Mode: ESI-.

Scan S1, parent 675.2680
abundant [33-100%] | 125.0234 152.0708 [C8H10NO2-] 319.1299 [C16H19N2O5-] 599.2508 [C33H35N4O7- (C2H4O3 lost)] 643.2407 [C34H35N4O9- (CH4O lost)]
less abundant [8-33%] | 59.0125 122.0600 [C5H6N4-•] 229.0979 [C13H13N2O2-] 289.0723 301.1195 [C16H17N2O4-] 557.2403 600.2558 644.2430 675.2736 [precursor]
Call: C35H39N4O10-; most likely C35H40N4O10 as [M-H]-. No structure assigned. Likely class: Tetrapyrroles and derivatives. Collision energy 27.5.
Possible structures for C35H40N4O10 [M-H]- (probability): 0.18 Ep-PxB-3, COC(=O)C1C(=O)c2c([nH]c(Cc3[nH]c(C=O)c(C)c3CCO)c2C)C1c1[nH]c(C=C2NC(=O)C(C(O)CO)=C2C)c(C)c1CCC(=O)O (in silico); 0.82 not listed

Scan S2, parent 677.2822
abundant [33-100%] | 152.0708 [C8H10NO2-] 677.2819 [precursor]
less abundant [8-33%] | 122.0601 215.1183 [C13H15N2O-] 217.1341 [C13H17N2O-] 225.1029 [C14H13N2O-] 261.1243 [C14H17N2O3-] 325.1194 [C18H17N2O4-] 376.1662 [C22H22N3O3-] 541.2456 559.2584 [C33H37NO7-•] 585.2351 [C32H33N4O7- (C3H8O3 lost)] 601.2673 [C33H37N4O7- (C2H4O3 lost)] 645.2556 [C34H37N4O9- (CH4O lost)]
Call: Ion formula C35H41N4O10-; adduct and structure open. Collision energy 27.5.

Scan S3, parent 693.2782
abundant [33-100%] | 675.2668 [C35H39N4O10- (H2O lost)] 693.2776 [precursor]
less abundant [8-33%] | 212.0581 267.0771 [C15H11N2O3-] 280.0857 [C16H12N2O3-•] 281.0931 [C16H13N2O3-] 295.1086 [C17H15N2O3-] 296.1160 [C17H16N2O3-•] 297.1241 [C17H17N2O3-] 350.0910 [C19H14N2O5-•] 511.1941 [C23H31N2O11- (C12H10N2 lost)] 633.2554 [C33H37N4O9- (C2H4O2 lost)] 661.2509 [C34H37N4O10- (CH4O lost)] 676.2716
Call: Ion formula C35H41N4O11-; adduct and structure open. Collision energy 27.5.

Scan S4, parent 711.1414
abundant [33-100%] | 271.0247 287.0196 299.0194 316.0222 [C15H8O8-•] 667.1512 [C29H31O18- (CO2 lost)]
less abundant [8-33%] | 109.9998 139.0027 151.0031 165.9898 178.9981 243.0303 [C13H7O5-] 270.0169 317.0270 668.1551
Call: C30H31O20-; most likely C30H32O20 as [M-H]-. No structure assigned. Likely class: Flavonoids. Collision energy 27.5.

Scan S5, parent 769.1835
abundant [33-100%] | 271.0247 300.0273 [C15H8O7-•] 301.0348 [C15H9O7-] 463.0881 [C21H19O12-]
less abundant [8-33%] | 151.0027 178.9978 255.0295 299.0191 505.0996 [C23H21O13-] 545.1289 [C26H25O13-] 607.1306 [C27H27O16- (C6H10O5 lost)]
low abundance [0-8%] | 302.0382 464.0917 769.1735
Call: C33H37O21-; most likely C33H38O21 as [M-H]-. No structure assigned. Collision energy 27.5.

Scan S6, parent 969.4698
abundant [33-100%] | 71.0125 85.0282 89.0232 101.0232 737.4113 [C39H61O13-] 865.4588 [C45H69O16- (C3H4O4 lost)] 883.4692 [C45H71O17- (C3H2O3 lost)] 925.4805 [C47H73O18- (CO2 lost)]
less abundant [8-33%] | 73.0281 87.0075 113.0233 125.0234 [C6H5O3-] 163.0602 [C6H11O5-] 779.4223 [C41H63O14- (C7H10O6 lost)]
Call: C48H73O20-; most likely C48H74O20 as [M-H]-. No structure assigned. Collision energy 27.5.

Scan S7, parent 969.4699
abundant [33-100%] | 71.0126 85.0282 89.0232 101.0232 125.0234 [C6H5O3-] 865.4584 [C45H69O16- (C3H4O4 lost)] 883.4700 [C45H71O17- (C3H2O3 lost)] 925.4803 [C47H73O18- (CO2 lost)]
less abundant [8-33%] | 73.0282 113.0233 163.0604 [C6H11O5-] 737.4111 [C39H61O13-] 779.4216 [C41H63O14- (C7H10O6 lost)] 926.4831
Call: C48H73O20-; most likely C48H74O20 as [M-H]-. No structure assigned. Collision energy 27.5.

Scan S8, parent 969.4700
abundant [33-100%] | 71.0125 85.0282 89.0232 101.0232 125.0234 [C6H5O3-] 737.4115 [C39H61O13-] 865.4583 [C45H69O16- (C3H4O4 lost)] 883.4699 [C45H71O17- (C3H2O3 lost)] 925.4800 [C47H73O18- (CO2 lost)]
less abundant [8-33%] | 73.0282 87.0075 113.0234 [C5H5O3-] 779.4221 [C41H63O14- (C7H10O6 lost)] 926.4849
Call: C48H73O20-; most likely C48H74O20 as [M-H]-. No structure assigned. Collision energy 27.5.

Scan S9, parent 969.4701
abundant [33-100%] | 71.0125 101.0232 865.4582 [C45H69O16- (C3H4O4 lost)] 883.4702 [C45H71O17- (C3H2O3 lost)] 925.4802 [C47H73O18- (CO2 lost)]
less abundant [8-33%] | 73.0282 85.0282 89.0231 113.0234 [C5H5O3-] 125.0233 [C6H5O3-] 163.0603 [C6H11O5-] 737.4109 [C39H61O13-] 779.4213 [C41H63O14- (C7H10O6 lost)] 926.4830
Call: C48H73O20-; most likely C48H74O20 as [M-H]-. No structure assigned. Collision energy 27.5.

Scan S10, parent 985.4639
abundant [33-100%] | 753.4064 [C39H61O14-] 899.4643 [C45H71O18- (C3H2O3 lost)]
less abundant [8-33%] | 71.0125 85.0282 87.0075 89.0231 101.0232 113.0233 131.0703 [C6H11O3-] 143.0341 [C6H7O4-] 754.4088 881.4529 [C45H69O17- (C3H4O4 lost)] 900.4677 941.4738 [C47H73O19- (CO2 lost)]
Call: C48H73O21-; most likely C48H74O21 as [M-H]-. No structure assigned. Likely class: Steroids and steroid derivatives. Collision energy 27.5.

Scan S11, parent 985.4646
abundant [33-100%] | 71.0125 89.0232 101.0232 753.4060 [C39H61O14-] 881.4540 [C45H69O17- (C3H4O4 lost)] 899.4646 [C45H71O18- (C3H2O3 lost)] 941.4748 [C47H73O19- (CO2 lost)]
less abundant [8-33%] | 85.0282 113.0232 125.0234 [C6H5O3-] 163.0603 [C6H11O5-] 795.4172 [C41H63O15- (C7H10O6 lost)] 900.4674 942.4764
Call: C48H73O21-; most likely C48H74O21 as [M-H]-. No structure assigned. Likely class: Steroids and steroid derivatives. Collision energy 27.5.

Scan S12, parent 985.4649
abundant [33-100%] | 71.0125 89.0232 101.0233 125.0234 [C6H5O3-] 881.4536 [C45H69O17- (C3H4O4 lost)] 899.4648 [C45H71O18- (C3H2O3 lost)] 941.4747 [C47H73O19- (CO2 lost)]
less abundant [8-33%] | 73.0282 85.0282 113.0233 163.0604 [C6H11O5-] 753.4061 [C39H61O14-] 795.4178 [C41H63O15- (C7H10O6 lost)] 942.4793
Call: C48H73O21-; most likely C48H74O21 as [M-H]-. No structure assigned. Likely class: Steroids and steroid derivatives. Collision energy 27.5.

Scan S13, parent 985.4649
abundant [33-100%] | 71.0125 85.0282 89.0231 101.0232 881.4536 [C45H69O17- (C3H4O4 lost)] 899.4639 [C45H71O18- (C3H2O3 lost)] 941.4747 [C47H73O19- (CO2 lost)]
less abundant [8-33%] | 73.0282 87.0075 113.0233 125.0234 [C6H5O3-] 753.4047 [C39H61O14-] 795.4156 [C41H63O15- (C7H10O6 lost)] 942.4782
Call: C48H73O21-; most likely C48H74O21 as [M-H]-. No structure assigned. Likely class: Steroids and steroid derivatives. Collision energy 27.5.

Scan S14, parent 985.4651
abundant [33-100%] | 71.0125 753.4063 [C39H61O14-] 899.4650 [C45H71O18- (C3H2O3 lost)] 900.4673
less abundant [8-33%] | 73.0282 85.0282 87.0075 89.0232 101.0232 113.0234 [C5H5O3-] 119.0339 [C4H7O4-] 754.4097 881.4553 [C45H69O17- (C3H4O4 lost)] 941.4759 [C47H73O19- (CO2 lost)]
Call: C48H73O21-; most likely C48H74O21 as [M-H]-. No structure assigned. Likely class: Steroids and steroid derivatives. Collision energy 27.5.

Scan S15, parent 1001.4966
abundant [33-100%] | 753.4065 [C39H61O14-] 899.4644 [C45H71O18- (C4H6O3 lost)]
less abundant [8-33%] | 71.0125 85.0282 87.0075 87.0439 89.0232 101.0232 113.0233 131.0704 [C6H11O3-] 143.0340 [C6H7O4-] 881.4543 [C45H69O17- (C4H8O4 lost)] 900.4680 941.4750 [C47H73O19- (C2H4O2 lost)]
Call: Ion formula C49H77O21-; adduct and structure open. Likely class: Steroids and steroid derivatives. Collision energy 27.5.

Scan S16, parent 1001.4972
abundant [33-100%] | 71.0125 753.4061 [C39H61O14-] 899.4644 [C45H71O18- (C4H6O3 lost)]
less abundant [8-33%] | 73.0282 85.0282 87.0075 89.0232 101.0232 113.0233 143.0340 [C6H7O4-] 754.4092 881.4535 [C45H69O17- (C4H8O4 lost)] 900.4673 941.4741 [C47H73O19- (C2H4O2 lost)]
Call: Ion formula C49H77O21-; adduct and structure open. Likely class: Steroids and steroid derivatives. Collision energy 27.5.

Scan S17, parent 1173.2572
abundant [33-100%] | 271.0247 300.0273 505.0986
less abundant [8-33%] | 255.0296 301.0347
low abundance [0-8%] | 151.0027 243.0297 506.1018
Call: Unassigned. Collision energy 27.5.

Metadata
Organism listed for the study: Dioscorea bulbifera
Instrument: Q Exactive
Title: Reference metabolome of Dioscorea bulbifera, several tissues, redundant spectra removed
